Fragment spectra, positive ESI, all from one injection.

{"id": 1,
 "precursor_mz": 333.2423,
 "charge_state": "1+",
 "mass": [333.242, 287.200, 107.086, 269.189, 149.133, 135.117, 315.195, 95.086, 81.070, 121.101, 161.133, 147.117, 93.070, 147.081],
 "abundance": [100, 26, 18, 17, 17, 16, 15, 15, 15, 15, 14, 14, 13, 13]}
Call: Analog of Dihydrotestosterone (CC12CCC3C(CCC4CC(=O)CCC43C)C1CCC2O); mass difference +42.0106, +C2H2O. Formula C21H32O3, [M+H]+. The formula is firmer than the structure. Retention time: 221 s.
Annotated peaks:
- 81.070 C6H9+
- 93.070 C7H9+
- 95.086 C7H11+
- 107.086 C8H11+
- 121.101 C9H13+
- 135.117 C10H15+
- 147.081 C10H11O+
- 147.117 C11H15+
- 149.133 C11H17+
- 161.133 C12H17+
- 269.189 C19H25O+
- 333.242 C21H33O3+ precursor

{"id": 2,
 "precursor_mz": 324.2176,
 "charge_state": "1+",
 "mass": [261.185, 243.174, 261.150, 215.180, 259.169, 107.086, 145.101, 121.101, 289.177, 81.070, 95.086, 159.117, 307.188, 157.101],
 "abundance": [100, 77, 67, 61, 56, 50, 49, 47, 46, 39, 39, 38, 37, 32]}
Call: Ion formula C18H30NO4+; adduct and structure open. (p = 0.99). Retention time: 224 s.
Annotated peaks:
- 81.070 C6H9+
- 95.086 C7H11+
- 107.086 C8H11+
- 121.101 C9H13+
- 145.101 C11H13+
- 157.101 C12H13+
- 159.117 C12H15+
- 215.180 C16H23+
- 243.174 C17H23O+
- 259.169 C17H23O2+
- 261.150 C16H21O3+
- 261.185 C17H25O2+

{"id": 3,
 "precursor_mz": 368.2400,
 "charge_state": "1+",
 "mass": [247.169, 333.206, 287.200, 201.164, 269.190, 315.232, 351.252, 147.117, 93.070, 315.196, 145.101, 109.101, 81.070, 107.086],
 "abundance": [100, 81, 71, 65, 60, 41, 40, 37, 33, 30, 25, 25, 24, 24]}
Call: Likely formula C20H30O5 ([M+NH4]+, ion C20H34NO5+). (p = 0.96). Retention time: 225 s.
Annotated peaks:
- 81.070 C6H9+
- 93.070 C7H9+
- 107.086 C8H11+
- 109.101 C8H13+
- 145.101 C11H13+
- 147.117 C11H15+
- 201.164 C15H21+
- 247.169 C16H23O2+
- 269.190 C19H25O+
- 287.200 C19H27O2+
- 315.196 C20H27O3+
- 333.206 C20H29O4+
Structure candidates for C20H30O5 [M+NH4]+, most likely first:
- 0.10 CC1C(=O)C23CC(O)C4C(C)(C(=O)O)CCCC4(C)C2(O)CCC1C3
- 0.05 Oryzalic acid A, CC(C)(C(=O)O)C1CCC23CC(CCC2C1(C)CC(=O)O)C1(C)OC31
- 0.04 CC1C(=O)C23CCC4C(C)(C(=O)O)CCCC4(C)C2(O)CC(O)C1C3
- 0.04 CC1(C(=O)O)CCCC2(C)C1CCC13OC1C1(C(C)(C)O)OC1CC23
- 0.77 not listed

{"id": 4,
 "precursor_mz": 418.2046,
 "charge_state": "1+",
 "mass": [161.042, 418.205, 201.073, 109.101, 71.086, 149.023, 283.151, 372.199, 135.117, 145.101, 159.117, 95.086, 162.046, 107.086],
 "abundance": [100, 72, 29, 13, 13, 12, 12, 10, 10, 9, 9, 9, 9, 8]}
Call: Ion formula C23H32NO4S+; adduct and structure open. (p = 0.92). Retention time: 227 s.
Annotated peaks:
- 71.086 C5H11+
- 95.086 C7H11+
- 107.086 C8H11+
- 109.101 C8H13+
- 135.117 C10H15+
- 145.101 C11H13+
- 149.023 C8H5O3+
- 159.117 C12H15+
- 161.042 C10H9S+
- 201.073 C13H13S+
- 283.151 C19H23S+
- 372.199 C22H30NO2S+
- 418.205 C23H32NO4S+ precursor

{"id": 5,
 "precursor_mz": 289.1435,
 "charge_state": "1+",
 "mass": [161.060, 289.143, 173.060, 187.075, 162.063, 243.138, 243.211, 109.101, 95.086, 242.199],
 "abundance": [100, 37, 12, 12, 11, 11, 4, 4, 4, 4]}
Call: Likely formula C17H20O4 ([M+H]+, ion C17H21O4+). Likely class: Prenol lipids. (p = 0.97). Retention time: 228 s.
Annotated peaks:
- 95.086 C7H11+
- 109.101 C8H13+
- 161.060 C10H9O2+
- 173.060 C11H9O2+
- 187.075 C12H11O2+
- 243.138 C16H19O2+
- 289.143 C17H21O4+ precursor
Structure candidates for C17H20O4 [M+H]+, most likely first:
- 0.44 CC1(C(=O)O)CCCC2(C)c3ccc(O)cc3C(=O)CC12
- 0.56 not listed

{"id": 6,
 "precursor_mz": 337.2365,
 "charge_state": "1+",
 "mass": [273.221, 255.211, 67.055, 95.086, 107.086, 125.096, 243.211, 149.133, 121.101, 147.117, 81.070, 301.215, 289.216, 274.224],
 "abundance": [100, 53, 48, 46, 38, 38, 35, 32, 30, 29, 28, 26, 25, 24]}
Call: Ion formula C20H33O4+; adduct and structure open. (p = 1.00). Retention time: 230 s.
Annotated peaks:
- 67.055 C5H7+
- 81.070 C6H9+
- 95.086 C7H11+
- 107.086 C8H11+
- 121.101 C9H13+
- 125.096 C8H13O+
- 147.117 C11H15+
- 149.133 C11H17+
- 243.211 C18H27+
- 255.211 C19H27+
- 273.221 C19H29O+
- 289.216 C19H29O2+
- 301.215 C20H29O2+

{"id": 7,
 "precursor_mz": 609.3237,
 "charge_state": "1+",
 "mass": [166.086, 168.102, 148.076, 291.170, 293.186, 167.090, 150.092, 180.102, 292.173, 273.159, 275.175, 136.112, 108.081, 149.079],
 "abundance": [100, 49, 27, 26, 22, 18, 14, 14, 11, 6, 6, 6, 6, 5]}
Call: Ion formula C33H45N4O7+; adduct and structure open. Likely class: Tetrapyrroles and derivatives. (p = 0.96). Retention time: 232 s.
Annotated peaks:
- 108.081 C7H10N+
- 136.112 C9H14N+
- 148.076 C9H10NO+
- 150.092 C9H12NO+
- 166.086 C9H12NO2+
- 168.102 C9H14NO2+
- 180.102 C10H14NO2+
- 273.159 C16H21N2O2+
- 275.175 C16H23N2O2+
- 291.170 C16H23N2O3+
- 293.186 C16H25N2O3+

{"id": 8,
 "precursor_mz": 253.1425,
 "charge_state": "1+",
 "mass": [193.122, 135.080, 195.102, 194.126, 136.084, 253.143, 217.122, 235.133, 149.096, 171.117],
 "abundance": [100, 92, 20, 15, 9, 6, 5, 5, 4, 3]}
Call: Likely formula C14H20O4 ([M+H]+, ion C14H21O4+). (p = 0.92). Retention time: 236 s.
Annotated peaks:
- 135.080 C9H11O+
- 193.122 C12H17O2+
- 195.102 C11H15O3+
- 217.122 C14H17O2+
- 235.133 C14H19O3+
- 253.143 C14H21O4+ precursor

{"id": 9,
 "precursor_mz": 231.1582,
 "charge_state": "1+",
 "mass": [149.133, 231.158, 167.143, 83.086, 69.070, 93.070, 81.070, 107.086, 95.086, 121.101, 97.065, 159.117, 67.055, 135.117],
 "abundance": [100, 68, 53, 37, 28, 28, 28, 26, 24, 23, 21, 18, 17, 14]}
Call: Likely formula C12H22O4 ([M+H]+, ion C12H23O4+). (p = 0.96). Retention time: 237 s.
Annotated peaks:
- 67.055 C5H7+
- 69.070 C5H9+
- 81.070 C6H9+
- 83.086 C6H11+
- 93.070 C7H9+
- 95.086 C7H11+
- 97.065 C6H9O+
- 107.086 C8H11+
- 121.101 C9H13+
- 135.117 C10H15+
- 149.133 C11H17+
- 159.117 C12H15+
- 167.143 C11H19O+
- 231.158 C12H23O4+ precursor
Structure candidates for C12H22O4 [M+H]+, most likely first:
- 0.39 Dodecanedioic acid, O=C(O)CCCCCCCCCCC(=O)O
- 0.61 not listed

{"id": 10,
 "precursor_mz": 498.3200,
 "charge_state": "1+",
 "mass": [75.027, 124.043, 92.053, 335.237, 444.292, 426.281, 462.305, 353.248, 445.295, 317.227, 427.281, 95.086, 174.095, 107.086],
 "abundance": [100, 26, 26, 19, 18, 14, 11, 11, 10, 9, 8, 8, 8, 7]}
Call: Likely formula C27H47NO5S ([M+H]+, ion C27H48NO5S+). Likely class: Steroids and steroid derivatives. (p = 0.93). Retention time: 237 s.
Annotated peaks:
- 75.027 C3H7S+
- 92.053 C3H10NS+
- 95.086 C7H11+
- 107.086 C8H11+
- 124.043 C3H10NO2S+
- 174.095 C8H16NOS+
- 317.227 C24H29+
- 335.237 C24H31O+
- 353.248 C24H33O2+
- 426.281 C27H40NOS+
- 444.292 C27H42NO2S+
- 462.305 C27H44NO3S+
Structure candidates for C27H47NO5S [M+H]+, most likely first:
- 0.14 CSCCNC(=O)CCC(C)C1CCC2C3C(O)C(O)C4CC(O)CCC4(C)C3CC(O)C12C (in silico)
- 0.03 CSCCNC(=O)CCC(C)C1CCC2C3C(O)CC4(O)CC(O)CCC4(C)C3CC(O)C12C (in silico)
- 0.83 not listed

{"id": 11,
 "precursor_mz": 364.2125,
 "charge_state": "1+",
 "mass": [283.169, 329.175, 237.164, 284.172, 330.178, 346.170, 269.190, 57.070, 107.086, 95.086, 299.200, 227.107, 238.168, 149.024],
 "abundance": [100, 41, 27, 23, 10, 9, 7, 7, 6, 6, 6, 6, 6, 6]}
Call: Likely formula C20H26O5 ([M+NH4]+, ion C20H30NO5+). Likely class: Prenol lipids. (p = 0.95). Retention time: 240 s.
Annotated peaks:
- 57.070 C4H9+
- 95.086 C7H11+
- 107.086 C8H11+
- 149.024 C8H5O3+
- 237.164 C18H21+
- 269.190 C19H25O+
- 283.169 C19H23O2+
- 329.175 C20H25O4+
Structure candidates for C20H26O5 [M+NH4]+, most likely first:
- 0.08 CC(C(=O)O)c1ccc2c(c1)C(O)CC1C(C)(C(=O)O)CCCC21C (in silico)
- 0.05 CC(CO)c1ccc2c(c1)C(=O)CC1C(C)(C(=O)O)CCC(O)C21C
- 0.87 not listed

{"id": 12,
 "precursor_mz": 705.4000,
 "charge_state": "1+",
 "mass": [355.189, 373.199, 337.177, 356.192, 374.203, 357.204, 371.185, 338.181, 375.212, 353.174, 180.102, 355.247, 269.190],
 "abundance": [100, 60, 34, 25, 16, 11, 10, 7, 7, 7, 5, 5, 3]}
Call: No confident match or formula. Retention time: 241 s.

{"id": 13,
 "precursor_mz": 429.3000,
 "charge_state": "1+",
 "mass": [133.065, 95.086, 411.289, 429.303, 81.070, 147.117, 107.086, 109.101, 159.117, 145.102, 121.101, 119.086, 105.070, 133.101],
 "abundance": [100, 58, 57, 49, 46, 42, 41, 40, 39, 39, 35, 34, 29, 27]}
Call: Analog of 9-acetyl-17-hydroxy-10,14-dimethyl-20-oxahexacyclo[11.9.0.0<2,10>.0<4,9>.0<14, 19>.0<19,21>]docosane (CC(=O)C12CCCCC1CC1C3CC4OC45CC(O)CCC5(C)C3CCC12C); mass difference +42.0106, +C2H2O. Likely C27H40O4, observed as [M+H]+. Treat the relationship as a lead only. Retention time: 242 s.
Annotated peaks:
- 81.070 C6H9+
- 95.086 C7H11+
- 105.070 C8H9+
- 107.086 C8H11+
- 109.101 C8H13+
- 119.086 C9H11+
- 121.101 C9H13+
- 133.065 C9H9O+
- 133.101 C10H13+
- 145.102 C11H13+
- 147.117 C11H15+
- 159.117 C12H15+
- 411.289 C27H39O3+
- 429.303 C27H41O4+ precursor

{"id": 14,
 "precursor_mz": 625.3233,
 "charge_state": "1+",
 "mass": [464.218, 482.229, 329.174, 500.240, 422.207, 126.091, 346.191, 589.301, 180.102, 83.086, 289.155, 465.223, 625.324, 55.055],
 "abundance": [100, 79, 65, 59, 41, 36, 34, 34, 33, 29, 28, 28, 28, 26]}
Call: Likely formula C33H44N4O8 ([M+H]+, ion C33H45N4O8+). Likely class: Tetrapyrroles and derivatives. (p = 0.98). Retention time: 247 s.
Annotated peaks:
- 55.055 C4H7+
- 83.086 C6H11+
- 126.091 C7H12NO+
- 180.102 C10H14NO2+
- 289.155 C16H21N2O3+
- 329.174 C20H25O4+
- 346.191 C22H24N3O+
- 422.207 C24H28N3O4+
- 464.218 C26H30N3O5+
- 482.229 C26H32N3O6+
- 500.240 C26H34N3O7+
- 589.301 C33H41N4O6+
- 625.324 C33H45N4O8+ precursor

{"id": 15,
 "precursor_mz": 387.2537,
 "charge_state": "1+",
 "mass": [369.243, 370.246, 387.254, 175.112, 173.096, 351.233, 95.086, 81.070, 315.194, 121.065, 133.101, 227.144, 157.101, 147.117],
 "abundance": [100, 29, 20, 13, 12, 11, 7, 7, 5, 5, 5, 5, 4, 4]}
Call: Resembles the [M+H-H2O]+ spectrum of a known compound (CC(CCC(=O)O)C1CCC2C3CC(=O)C4CC(O)CCC4(C)C3CCC12C, m/z 373.2737); the precursor differs by +O -H2. That gives C24H35O4+. The formula is firmer than the structure. Retention time: 249 s.
Annotated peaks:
- 95.086 C7H11+
- 121.065 C8H9O+
- 133.101 C10H13+
- 147.117 C11H15+
- 157.101 C12H13+
- 173.096 C12H13O+
- 175.112 C12H15O+
- 227.144 C16H19O+
- 351.233 C24H31O2+
- 369.243 C24H33O3+
- 387.254 C24H35O4+ precursor

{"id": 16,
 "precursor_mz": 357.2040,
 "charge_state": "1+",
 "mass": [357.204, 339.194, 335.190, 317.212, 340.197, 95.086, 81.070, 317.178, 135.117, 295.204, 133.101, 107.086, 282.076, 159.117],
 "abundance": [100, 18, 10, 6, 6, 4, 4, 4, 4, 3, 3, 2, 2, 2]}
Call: Ion formula C22H29O4+; adduct and structure open. Possibly formed in the source. (p = 0.92). Retention time: 249 s.
Annotated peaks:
- 81.070 C6H9+
- 95.086 C7H11+
- 107.086 C8H11+
- 133.101 C10H13+
- 135.117 C10H15+
- 159.117 C12H15+
- 295.204 C21H27O+
- 339.194 C22H27O3+
- 357.204 C22H29O4+ precursor

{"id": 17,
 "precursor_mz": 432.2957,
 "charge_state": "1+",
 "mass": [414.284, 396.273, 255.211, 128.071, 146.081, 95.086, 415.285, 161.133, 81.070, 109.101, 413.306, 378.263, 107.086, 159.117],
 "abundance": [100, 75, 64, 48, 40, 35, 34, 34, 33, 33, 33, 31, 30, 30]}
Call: Level 4: C22H41NO7 | [M+H]+. Retention time: 251 s.
Annotated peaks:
- 81.070 C6H9+
- 95.086 C7H11+
- 107.086 C8H11+
- 109.101 C8H13+
- 128.071 C6H10NO2+
- 146.081 C6H12NO3+
- 159.117 C12H15+
- 161.133 C12H17+
- 255.211 C19H27+
- 378.263 C22H36NO4+
- 396.273 C22H38NO5+
- 414.284 C22H40NO6+

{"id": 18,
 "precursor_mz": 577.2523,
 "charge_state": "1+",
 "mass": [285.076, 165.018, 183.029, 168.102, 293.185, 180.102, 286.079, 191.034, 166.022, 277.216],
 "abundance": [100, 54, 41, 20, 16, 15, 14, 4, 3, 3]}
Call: Unknown. Retention time: 254 s.

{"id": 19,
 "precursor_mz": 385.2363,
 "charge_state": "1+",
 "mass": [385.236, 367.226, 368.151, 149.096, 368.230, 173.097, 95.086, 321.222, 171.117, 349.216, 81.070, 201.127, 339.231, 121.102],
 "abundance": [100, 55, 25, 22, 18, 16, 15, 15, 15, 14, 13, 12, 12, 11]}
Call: Ion formula C24H33O4+; adduct and structure open. Likely class: Steroids and steroid derivatives. (p = 0.97). Retention time: 259 s.
Annotated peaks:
- 81.070 C6H9+
- 95.086 C7H11+
- 121.102 C9H13+
- 149.096 C10H13O+
- 171.117 C13H15+
- 173.097 C12H13O+
- 201.127 C14H17O+
- 321.222 C23H29O+
- 339.231 C23H31O2+
- 349.216 C24H29O2+
- 367.226 C24H31O3+
- 385.236 C24H33O4+ precursor

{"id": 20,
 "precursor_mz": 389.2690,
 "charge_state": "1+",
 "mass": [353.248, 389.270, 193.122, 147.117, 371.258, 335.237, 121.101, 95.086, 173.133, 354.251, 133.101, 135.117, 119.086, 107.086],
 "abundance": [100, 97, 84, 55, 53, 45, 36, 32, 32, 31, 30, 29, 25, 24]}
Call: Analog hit: ChenoDeoxyCholic acid | CC(CCC(=O)O)C1CCC2C3C(O)CC4CC(O)CCC4(C)C3CCC12C | [M+H-H2O]+ | delta +13.9793 | +O -H2. That gives C24H37O4+. The scaffold is a hypothesis. Retention time: 259 s.
Annotated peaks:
- 95.086 C7H11+
- 107.086 C8H11+
- 119.086 C9H11+
- 121.101 C9H13+
- 133.101 C10H13+
- 135.117 C10H15+
- 147.117 C11H15+
- 173.133 C13H17+
- 193.122 C12H17O2+
- 335.237 C24H31O+
- 353.248 C24H33O2+
- 371.258 C24H35O3+
- 389.270 C24H37O4+ precursor

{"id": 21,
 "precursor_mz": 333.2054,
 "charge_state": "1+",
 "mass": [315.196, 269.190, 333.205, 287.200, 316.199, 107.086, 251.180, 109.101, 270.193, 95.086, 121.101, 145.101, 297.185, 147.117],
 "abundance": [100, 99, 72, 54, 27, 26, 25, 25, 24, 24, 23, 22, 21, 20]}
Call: Level 3: related to the [M+H-H2O]+ ion of 12,15-dihydroxy-7-methyl-8-oxabicyclo[11.3.0]hexadeca-2,10-dien-9-one, CC1CCCC=CC2CC(O)CC2C(O)C=CC(=O)O1, with +C4H6O (+70.0419 Da). That gives C20H29O4+. Treat the relationship as a lead only. Retention time: 260 s.
Annotated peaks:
- 95.086 C7H11+
- 107.086 C8H11+
- 109.101 C8H13+
- 121.101 C9H13+
- 145.101 C11H13+
- 147.117 C11H15+
- 269.190 C19H25O+
- 287.200 C19H27O2+
- 297.185 C20H25O2+
- 315.196 C20H27O3+
- 333.205 C20H29O4+ precursor

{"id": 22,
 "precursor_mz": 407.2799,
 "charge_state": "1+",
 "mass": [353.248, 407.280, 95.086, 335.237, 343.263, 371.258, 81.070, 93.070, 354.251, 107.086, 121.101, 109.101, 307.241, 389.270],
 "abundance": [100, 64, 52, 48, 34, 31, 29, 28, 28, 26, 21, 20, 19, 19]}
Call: Likely formula C24H38O5 ([M+H]+, ion C24H39O5+). Likely class: Steroids and steroid derivatives. (p = 0.94). Retention time: 261 s.
Annotated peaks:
- 81.070 C6H9+
- 93.070 C7H9+
- 95.086 C7H11+
- 107.086 C8H11+
- 109.101 C8H13+
- 121.101 C9H13+
- 307.241 C23H31+
- 335.237 C24H31O+
- 343.263 C23H35O2+
- 353.248 C24H33O2+
- 371.258 C24H35O3+
- 389.270 C24H37O4+
- 407.280 C24H39O5+ precursor
Structure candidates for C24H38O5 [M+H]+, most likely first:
- 0.14 CC(CCC(=O)O)C1CCC2C3C(=O)C(O)C4CC(O)CCC4(C)C3CCC12C
- 0.06 3alpha,12beta-Dihydroxy-11-oxo-5beta-cholan-24-oic Acid, CC(CCC(=O)O)C1CCC2C3CCC4CC(O)CCC4(C)C3C(=O)C(O)C12C
- 0.04 7-Ketodeoxycholic acid, CC(CCC(=O)O)C1CCC2C3C(=O)CC4CC(O)CCC4(C)C3CC(O)C12C
- 0.04 CC(CCC(=O)O)C1CCC2C3CCC4CC(O)CCC4(C)C3CC(=O)OC12C
- 0.72 not listed

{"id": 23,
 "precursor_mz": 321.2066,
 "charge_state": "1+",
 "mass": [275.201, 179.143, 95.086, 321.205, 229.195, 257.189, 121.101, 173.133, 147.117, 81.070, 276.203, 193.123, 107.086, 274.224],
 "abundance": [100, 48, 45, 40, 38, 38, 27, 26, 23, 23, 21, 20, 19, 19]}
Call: Likely formula C19H28O4 ([M+H]+, ion C19H29O4+). (p = 0.94). Retention time: 262 s.
Annotated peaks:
- 81.070 C6H9+
- 95.086 C7H11+
- 107.086 C8H11+
- 121.101 C9H13+
- 147.117 C11H15+
- 173.133 C13H17+
- 179.143 C12H19O+
- 193.123 C12H17O2+
- 229.195 C17H25+
- 257.189 C18H25O+
- 275.201 C18H27O2+
- 321.205 C19H29O4+ precursor

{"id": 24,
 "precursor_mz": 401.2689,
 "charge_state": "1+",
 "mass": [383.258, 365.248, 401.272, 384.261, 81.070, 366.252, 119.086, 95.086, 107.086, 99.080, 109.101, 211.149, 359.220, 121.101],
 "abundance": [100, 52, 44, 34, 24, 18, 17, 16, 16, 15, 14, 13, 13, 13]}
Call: Ion formula C25H37O4+; adduct and structure open. (p = 0.99). Retention time: 263 s.
Annotated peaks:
- 81.070 C6H9+
- 95.086 C7H11+
- 99.080 C6H11O+
- 107.086 C8H11+
- 109.101 C8H13+
- 119.086 C9H11+
- 121.101 C9H13+
- 211.149 C16H19+
- 359.220 C22H31O4+
- 365.248 C25H33O2+
- 383.258 C25H35O3+
- 401.272 C25H37O4+ precursor

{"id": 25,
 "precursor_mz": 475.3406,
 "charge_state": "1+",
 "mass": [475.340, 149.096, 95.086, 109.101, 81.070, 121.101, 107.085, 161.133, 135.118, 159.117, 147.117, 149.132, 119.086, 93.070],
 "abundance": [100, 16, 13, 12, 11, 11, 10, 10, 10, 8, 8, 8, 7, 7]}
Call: Likely formula C27H48O5 ([M+Na]+, ion C27H48NaO5+). Likely class: Steroids and steroid derivatives. This ion alone may not settle the call. (p = 0.91). Retention time: 264 s.
Annotated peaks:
- 81.070 C6H9+
- 93.070 C7H9+
- 95.086 C7H11+
- 107.085 C8H11+
- 109.101 C8H13+
- 119.086 C9H11+
- 121.101 C9H13+
- 135.118 C10H15+
- 147.117 C11H15+
- 149.096 C10H13O+
- 149.132 C11H17+
- 159.117 C12H15+
- 161.133 C12H17+
- 475.340 C27H48NaO5+ precursor

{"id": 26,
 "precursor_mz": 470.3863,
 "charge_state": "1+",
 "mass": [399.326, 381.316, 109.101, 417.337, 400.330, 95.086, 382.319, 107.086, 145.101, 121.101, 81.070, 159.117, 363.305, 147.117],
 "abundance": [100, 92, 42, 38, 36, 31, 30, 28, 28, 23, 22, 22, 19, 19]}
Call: Likely formula C27H48O5 ([M+NH4]+, ion C27H52NO5+). Likely class: Steroids and steroid derivatives. (p = 0.99). Retention time: 264 s.
Annotated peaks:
- 81.070 C6H9+
- 95.086 C7H11+
- 107.086 C8H11+
- 109.101 C8H13+
- 121.101 C9H13+
- 145.101 C11H13+
- 147.117 C11H15+
- 159.117 C12H15+
- 381.316 C27H41O+
- 399.326 C27H43O2+
- 417.337 C27H45O3+
Structure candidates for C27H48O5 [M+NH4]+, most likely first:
- 0.14 5beta-Bufol, CC(CCCC(C)(O)CO)C1CCC2C3C(O)CC4CC(O)CCC4(C)C3CC(O)C12C
- 0.08 5b-Cholestane-3a,7a,12a,24,25-pentol, CC(CCC(O)C(C)(C)O)C1CCC2C3C(O)CC4CC(O)CCC4(C)C3CC(O)C12C
- 0.05 5b-Cholestane-3a,7a,12a,23R,25-pentol, CC(CC(O)CC(C)(C)O)C1CCC2C3C(O)CC4CC(O)CCC4(C)C3CC(O)C12C
- 0.04 5beta-cholestane-3alpha,7alpha,12alpha,24,26-pentol, CC(CO)C(O)CCC(C)C1CCC2C3C(O)CC4CC(O)CCC4(C)C3CC(O)C12C
- 0.69 not listed

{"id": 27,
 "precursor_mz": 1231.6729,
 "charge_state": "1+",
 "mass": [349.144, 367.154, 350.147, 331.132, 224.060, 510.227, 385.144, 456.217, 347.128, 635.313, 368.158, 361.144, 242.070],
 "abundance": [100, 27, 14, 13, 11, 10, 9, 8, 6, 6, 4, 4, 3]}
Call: Unassigned. Retention time: 271 s.

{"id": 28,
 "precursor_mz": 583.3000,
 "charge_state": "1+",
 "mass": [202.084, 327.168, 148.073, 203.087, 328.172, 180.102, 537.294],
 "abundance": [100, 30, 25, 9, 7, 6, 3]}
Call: No annotation. Retention time: 275 s.

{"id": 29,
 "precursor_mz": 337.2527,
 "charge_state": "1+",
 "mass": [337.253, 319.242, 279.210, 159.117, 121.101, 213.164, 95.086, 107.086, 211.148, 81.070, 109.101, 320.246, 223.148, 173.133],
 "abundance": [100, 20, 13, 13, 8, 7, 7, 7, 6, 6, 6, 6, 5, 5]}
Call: Ion formula probably C24H33O+. (p = 0.55). Retention time: 277 s.
Annotated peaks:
- 81.070 C6H9+
- 95.086 C7H11+
- 107.086 C8H11+
- 109.101 C8H13+
- 121.101 C9H13+
- 159.117 C12H15+
- 173.133 C13H17+
- 211.148 C16H19+
- 213.164 C16H21+
- 223.148 C17H19+
- 279.210 C21H27+
- 319.242 C24H31+
- 337.253 C24H33O+ precursor

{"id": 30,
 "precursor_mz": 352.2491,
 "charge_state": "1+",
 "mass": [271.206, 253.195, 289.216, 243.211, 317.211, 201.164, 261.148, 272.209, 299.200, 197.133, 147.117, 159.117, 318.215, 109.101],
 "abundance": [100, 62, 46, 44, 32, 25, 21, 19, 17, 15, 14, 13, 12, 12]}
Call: Likely formula C20H30O4 ([M+NH4]+, ion C20H34NO4+). (p = 0.96). Retention time: 278 s.
Annotated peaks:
- 109.101 C8H13+
- 147.117 C11H15+
- 159.117 C12H15+
- 201.164 C15H21+
- 243.211 C18H27+
- 253.195 C19H25+
- 271.206 C19H27O+
- 289.216 C19H29O2+
- 299.200 C20H27O2+
- 317.211 C20H29O3+
Structure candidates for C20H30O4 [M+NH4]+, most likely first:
- 0.06 CC12CCC3(C1)C(=O)CC1C(C)(C(=O)O)CCCC1(C)C3C(O)C2
- 0.05 CC12CCOC1C1C(=O)CC3C(C)(C(=O)O)CCCC3(C)C1CC2
- 0.89 not listed

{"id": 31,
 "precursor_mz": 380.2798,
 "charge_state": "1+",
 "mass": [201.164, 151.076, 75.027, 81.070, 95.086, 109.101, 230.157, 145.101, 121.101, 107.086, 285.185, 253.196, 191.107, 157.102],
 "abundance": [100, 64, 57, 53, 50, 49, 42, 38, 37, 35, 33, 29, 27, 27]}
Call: Likely formula C22H34O4 ([M+NH4]+, ion C22H38NO4+). (p = 0.91). Retention time: 282 s.
Annotated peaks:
- 81.070 C6H9+
- 95.086 C7H11+
- 107.086 C8H11+
- 109.101 C8H13+
- 121.101 C9H13+
- 145.101 C11H13+
- 151.076 C9H11O2+
- 157.102 C12H13+
- 191.107 C12H15O2+
- 201.164 C15H21+
- 253.196 C19H25+
- 285.185 C19H25O2+

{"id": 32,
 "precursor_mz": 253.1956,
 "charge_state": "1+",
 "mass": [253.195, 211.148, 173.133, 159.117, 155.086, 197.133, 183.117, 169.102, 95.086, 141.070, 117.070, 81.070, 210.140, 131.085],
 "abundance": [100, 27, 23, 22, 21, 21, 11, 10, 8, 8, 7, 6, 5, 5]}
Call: Ion formula C19H25+; adduct and structure open. (p = 1.00). Retention time: 282 s.
Annotated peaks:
- 81.070 C6H9+
- 95.086 C7H11+
- 117.070 C9H9+
- 131.085 C10H11+
- 141.070 C11H9+
- 155.086 C12H11+
- 159.117 C12H15+
- 169.102 C13H13+
- 173.133 C13H17+
- 183.117 C14H15+
- 197.133 C15H17+
- 210.140 C16H18+•
- 211.148 C16H19+
- 253.195 C19H25+ precursor

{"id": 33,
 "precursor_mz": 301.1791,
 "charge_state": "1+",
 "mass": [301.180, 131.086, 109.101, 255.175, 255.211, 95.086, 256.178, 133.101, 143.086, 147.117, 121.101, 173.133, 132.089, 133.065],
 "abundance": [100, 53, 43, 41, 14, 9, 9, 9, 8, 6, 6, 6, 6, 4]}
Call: Likely formula C19H24O3 ([M+H]+, ion C19H25O3+). Likely class: Prenol lipids. (p = 0.97). Retention time: 285 s.
Annotated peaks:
- 95.086 C7H11+
- 109.101 C8H13+
- 121.101 C9H13+
- 131.086 C10H11+
- 133.065 C9H9O+
- 133.101 C10H13+
- 143.086 C11H11+
- 147.117 C11H15+
- 173.133 C13H17+
- 255.175 C18H23O+
- 301.180 C19H25O3+ precursor
Structure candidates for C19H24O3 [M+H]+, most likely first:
- 0.49 Angustanoic acid G, CC(=O)c1ccc2c(c1)CCC1C(C)(C(=O)O)CCCC21C
- 0.51 not listed

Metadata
Organism or sample type: Rattus norvegicus
MS platform: Q Exactive
Study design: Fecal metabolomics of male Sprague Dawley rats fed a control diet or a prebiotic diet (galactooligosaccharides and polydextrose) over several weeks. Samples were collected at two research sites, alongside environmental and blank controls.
Material: feces
Project: ONR RatStudy
Accession: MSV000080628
